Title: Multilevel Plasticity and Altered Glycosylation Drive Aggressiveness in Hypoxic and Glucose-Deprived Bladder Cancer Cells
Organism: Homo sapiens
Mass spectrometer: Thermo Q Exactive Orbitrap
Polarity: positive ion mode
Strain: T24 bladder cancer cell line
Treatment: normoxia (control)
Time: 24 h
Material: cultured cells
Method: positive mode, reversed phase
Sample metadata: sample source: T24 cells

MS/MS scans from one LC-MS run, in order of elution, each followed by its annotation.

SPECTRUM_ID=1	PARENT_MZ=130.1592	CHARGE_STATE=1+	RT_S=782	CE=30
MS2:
    130.1593,100 [C8H20N+ (precursor)]
    74.0972,39 [C4H12N+ (loss of C4H8)]
    57.0708,30 [C4H9+ (loss of C4H11N)]
    72.0452,1
END
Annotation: The ion is C8H20N+.

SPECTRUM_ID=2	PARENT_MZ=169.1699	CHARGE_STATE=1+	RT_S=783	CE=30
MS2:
    86.0973,100 [C5H12N+ (loss of C5H9N)]
    169.1695,46 [C10H21N2+ (precursor)]
    164.9730,42
    57.0708,31 [C4H9+]
    159.0846,25
END
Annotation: The ion is C10H21N2+.

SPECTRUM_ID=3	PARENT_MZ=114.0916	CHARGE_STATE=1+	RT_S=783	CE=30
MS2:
    114.0917,100 [C6H12NO+ (precursor)]
    79.0550,10 [C6H7+ (loss of H2O + NH3)]
    96.0812,8 [C6H10N+ (loss of H2O)]
    69.0707,7 [C5H9+ (loss of CH3NO)]
    58.0660,4
    97.0653,1 [C6H9O+ (loss of NH3)]
    72.0814,1 [C4H10N+ (loss of C2H2O)]
    86.0969,1 [C5H12N+ (loss of CO)]
    68.0503,1 [C4H6N+ (loss of C2H6O)]
    111.9282,1
    92.0874,1
    84.0822,1
END
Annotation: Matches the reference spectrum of Caprolactam. Formula C6H11NO, ion [M+H]+, structure C1CCCC(=O)NC1. The isomer Cyclohexanone oxime (ON=C1CCCCC1) fits about as well.

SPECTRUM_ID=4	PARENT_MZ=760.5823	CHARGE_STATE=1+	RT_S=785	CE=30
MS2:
    184.0736,100 [C5H15NO4P+]
    86.0971,42 [C5H12N+]
    125.0001,21 [C2H6O4P+]
    60.0817,8 [C3H10N+]
END
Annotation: Level 3: PC 34:1 | C42H82NO8P | [M+H]+. Only the total of carbons and double bonds is known.

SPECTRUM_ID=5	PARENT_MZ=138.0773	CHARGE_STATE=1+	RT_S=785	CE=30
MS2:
    121.0512,100 [C5H5N4+ (loss of NH3)]
    94.0406,86 [C4H4N3+ (loss of CH4N2)]
    70.0408,37
    138.0774,22 [C5H8N5+ (precursor)]
    69.0454,13 [C3H5N2+ (loss of C2H3N3)]
    111.0068,7
    67.0299,6 [C3H3N2+ (loss of C2H5N3)]
    119.0463,3
END
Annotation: Likely formula C5H7N5 ([M+H]+, ion C5H8N5+).

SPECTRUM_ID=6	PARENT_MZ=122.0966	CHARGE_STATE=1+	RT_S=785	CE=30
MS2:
    122.0968,100 [C8H12N+ (precursor)]
    107.0734,12 [C7H9N+•]
    105.0704,5 [C8H9+ (loss of NH3)]
    93.0580,3 [C6H7N+•]
    113.9309,3
    62.9300,3
    108.8713,2
    62.9212,2
END
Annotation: Likely formula C8H11N ([M+H]+, ion C8H12N+).
Chance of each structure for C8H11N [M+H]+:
2,5-Xylidine, Cc1ccc(C)c(N)c1: 0.31
3,4-Dimethylaniline, Cc1ccc(N)cc1C: 0.11
3,5-Xylidine, Cc1cc(C)cc(N)c1: 0.10
2,4-Dimethylaniline, Cc1ccc(N)c(C)c1: 0.09
none of these: 0.39

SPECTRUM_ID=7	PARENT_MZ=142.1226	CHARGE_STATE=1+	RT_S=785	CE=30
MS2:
    60.0452,100 [C2H6NO+ (loss of C6H10)]
    142.1229,58 [C8H16NO+ (precursor)]
    83.0862,17 [C6H11+ (loss of C2H5NO)]
    55.0552,12 [C4H7+ (loss of C4H9NO)]
END
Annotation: Likely formula C8H15NO ([M+H]+, ion C8H16NO+).
Chance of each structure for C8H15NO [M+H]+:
N-Cyclohexylacetamide, CC(=O)NC1CCCCC1: 0.47
none of these: 0.53

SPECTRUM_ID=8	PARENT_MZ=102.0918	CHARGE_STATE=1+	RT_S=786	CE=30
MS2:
    74.0972,100 [C4H12N+ (loss of CO)]
    102.0919,75 [C5H12NO+ (precursor)]
    58.0661,39 [C3H8N+ (loss of C2H4O)]
    74.0610,17 [C3H8NO+ (loss of C2H4)]
    72.0817,15 [C4H10N+ (loss of CH2O)]
    59.0738,11
    60.0452,4
END
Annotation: The ion is C5H12NO+.

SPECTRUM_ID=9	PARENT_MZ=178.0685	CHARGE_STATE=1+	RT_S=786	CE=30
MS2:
    178.0687,100 [C10H12NS+ (precursor)]
    163.0452,20 [C9H9NS+•]
    136.0216,9 [C7H6NS+ (loss of C3H6)]
    164.9687,3
    121.1445,2
    96.0451,2
    120.0815,1 [C8H10N+ (loss of C2H2S)]
END
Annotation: Likely formula C10H11NS ([M+H]+, ion C10H12NS+).
Chance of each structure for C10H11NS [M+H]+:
2-propan-2-yl-1,3-benzothiazole, CC(C)c1nc2ccccc2s1: 0.07
2-propan-2-ylthieno[2,3-b]pyridine, CC(C)c1cc2cccnc2s1: 0.04
none of these: 0.89

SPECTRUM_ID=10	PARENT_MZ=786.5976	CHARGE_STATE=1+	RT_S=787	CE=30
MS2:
    184.0736,100 [C5H15NO4P+]
    86.0972,42 [C5H12N+]
    125.0002,22 [C2H6O4P+]
    60.0817,8 [C3H10N+]
END
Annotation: phosphatidylcholine; PC 36:2; C44H84NO8P; [M+H]+. Sum composition; the individual chains are not resolved.

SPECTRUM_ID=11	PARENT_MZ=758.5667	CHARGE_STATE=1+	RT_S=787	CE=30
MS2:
    184.0735,100 [C5H15NO4P+]
    86.0971,45 [C5H12N+]
    125.0001,22 [C2H6O4P+]
    60.0817,9 [C3H10N+]
    73.0476,8
    149.0450,4 [C5H9O5+]
END
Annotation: phosphatidylcholine; PC 34:2; C42H80NO8P; [M+H]+.

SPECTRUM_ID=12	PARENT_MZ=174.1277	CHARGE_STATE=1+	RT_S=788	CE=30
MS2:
    174.1279,100 [C12H16N+ (precursor)]
    132.0810,41 [C9H10N+ (loss of C3H6)]
    118.0656,14 [C8H8N+ (loss of C4H8)]
    159.1045,12 [C11H13N+•]
    145.0888,10 [C10H11N+•]
    144.0809,6 [C10H10N+ (loss of C2H6)]
    158.0962,4 [C11H12N+ (loss of CH4)]
    106.0656,3
    117.0577,3
    131.0731,2
    164.9634,2
    130.0655,1
END
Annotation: Neutral formula C12H15N ([M+H]+); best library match 2,2,4-Trimethyl-1,2-dihydroquinoline, SMILES CC1=CC(C)(C)Nc2ccccc21. Stereochemistry is not determined. (Organoheterocyclic compounds > Quinolines and derivatives)

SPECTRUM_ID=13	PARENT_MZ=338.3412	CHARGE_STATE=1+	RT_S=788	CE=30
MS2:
    69.0707,100 [C5H9+]
    57.0707,98 [C4H9+]
    83.0863,92 [C6H11+]
    81.0706,79 [C6H9+]
    95.0862,76 [C7H11+]
    97.1017,71 [C7H13+]
    71.0865,65 [C5H11+]
    55.0550,41 [C4H7+]
    338.3421,28 [C22H44NO+ (precursor)]
    164.9627,27
    67.0548,22 [C5H7+]
    93.0709,22 [C7H9+]
    263.9159,20
    85.1023,17 [C6H13+]
    83.1169,16
    201.2110,16
    111.1168,15 [C8H15+]
    120.8429,15
END
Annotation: The ion is C22H44NO+.

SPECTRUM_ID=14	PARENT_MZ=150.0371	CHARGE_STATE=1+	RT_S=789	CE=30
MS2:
    150.0373,100 [C8H8NS+ (precursor)]
    109.0111,12 [C6H5S+ (loss of C2H3N)]
    121.0291,1
    122.0320,1
END
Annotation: The ion is C8H8NS+. Class: Benzothiazoles.

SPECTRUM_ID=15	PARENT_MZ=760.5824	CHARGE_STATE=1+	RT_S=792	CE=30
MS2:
    184.0735,100 [C5H15NO4P+]
    86.0971,42 [C5H12N+]
    125.0001,21 [C2H6O4P+]
    60.0816,8 [C3H10N+]
END
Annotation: Lipid: PC 34:1 (C42H82NO8P, [M+H]+).

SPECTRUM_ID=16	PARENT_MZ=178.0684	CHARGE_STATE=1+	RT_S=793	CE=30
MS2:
    178.0686,100 [C10H12NS+ (precursor)]
    163.0451,20 [C9H9NS+•]
    136.0215,9 [C7H6NS+ (loss of C3H6)]
    162.0375,3 [C9H8NS+ (loss of CH4)]
    164.9657,3
    164.9114,2
    99.0665,1
END
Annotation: Likely formula C10H11NS ([M+H]+, ion C10H12NS+).
Chance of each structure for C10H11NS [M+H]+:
2-propan-2-yl-1,3-benzothiazole, CC(C)c1nc2ccccc2s1: 0.07
2-propan-2-ylthieno[2,3-b]pyridine, CC(C)c1cc2cccnc2s1: 0.04
none of these: 0.89

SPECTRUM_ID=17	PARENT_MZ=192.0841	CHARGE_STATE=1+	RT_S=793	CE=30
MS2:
    192.0844,100 [C11H14NS+ (precursor)]
    149.0297,12 [C8H7NS+•]
    150.0375,12 [C8H8NS+ (loss of C3H6)]
    163.0449,12 [C9H9NS+•]
    119.0496,4
    164.9678,3
    162.0367,2
    150.8305,2
END
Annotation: The ion is C11H14NS+.

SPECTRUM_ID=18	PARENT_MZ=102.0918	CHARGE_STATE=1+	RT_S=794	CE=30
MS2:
    74.0972,100 [C4H12N+ (loss of CO)]
    102.0919,65 [C5H12NO+ (precursor)]
    58.0661,35 [C3H8N+ (loss of C2H4O)]
    72.0816,15 [C4H10N+ (loss of CH2O)]
    74.0608,10 [C3H8NO+ (loss of C2H4)]
    59.0738,4
    60.0452,4
END
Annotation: The ion is C5H12NO+.

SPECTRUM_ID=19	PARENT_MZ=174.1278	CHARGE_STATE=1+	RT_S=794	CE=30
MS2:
    174.1280,100 [C12H16N+ (precursor)]
    132.0811,42 [C9H10N+ (loss of C3H6)]
    159.1047,12 [C11H13N+•]
    118.0654,12 [C8H8N+ (loss of C4H8)]
    145.0888,9 [C10H11N+•]
    144.0809,7 [C10H10N+ (loss of C2H6)]
    158.0967,5 [C11H12N+ (loss of CH4)]
    131.0733,5 [C9H9N+•]
    106.0656,4 [C7H8N+ (loss of C5H8)]
    130.0658,3 [C9H8N+ (loss of C3H8)]
    146.0960,2
    57.0708,2 [C4H9+]
    164.9610,1
END
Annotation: Level 2: 2,2,4-Trimethyl-1,2-dihydroquinoline | C12H15N | [M+H]+ | CC1=CC(C)(C)Nc2ccccc21

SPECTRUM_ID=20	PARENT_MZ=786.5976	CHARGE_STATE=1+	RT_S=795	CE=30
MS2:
    184.0737,100 [C5H15NO4P+]
    86.0972,46 [C5H12N+]
    125.0002,22 [C2H6O4P+]
    60.0817,8 [C3H10N+]
    71.0738,4
END
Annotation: phosphatidylcholine; PC 36:2; C44H84NO8P; [M+H]+.

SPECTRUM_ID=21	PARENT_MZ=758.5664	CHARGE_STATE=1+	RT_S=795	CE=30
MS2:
    184.0736,100 [C5H15NO4P+]
    86.0971,47 [C5H12N+]
    125.0002,23 [C2H6O4P+]
    60.0817,9 [C3H10N+]
    73.0476,8
    149.0450,5 [C5H9O5+]
    299.0621,4
    71.0737,4
    104.1075,3
END
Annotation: [M+H]+ of PC 34:2, C42H80NO8P (rule-based lipid annotation). Sum composition; the individual chains are not resolved.

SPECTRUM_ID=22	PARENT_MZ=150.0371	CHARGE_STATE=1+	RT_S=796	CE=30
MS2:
    150.0374,100 [C8H8NS+ (precursor)]
    109.0112,9 [C6H5S+ (loss of C2H3N)]
    121.0294,1
END
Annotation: The ion is C8H8NS+. Class: Benzothiazoles.
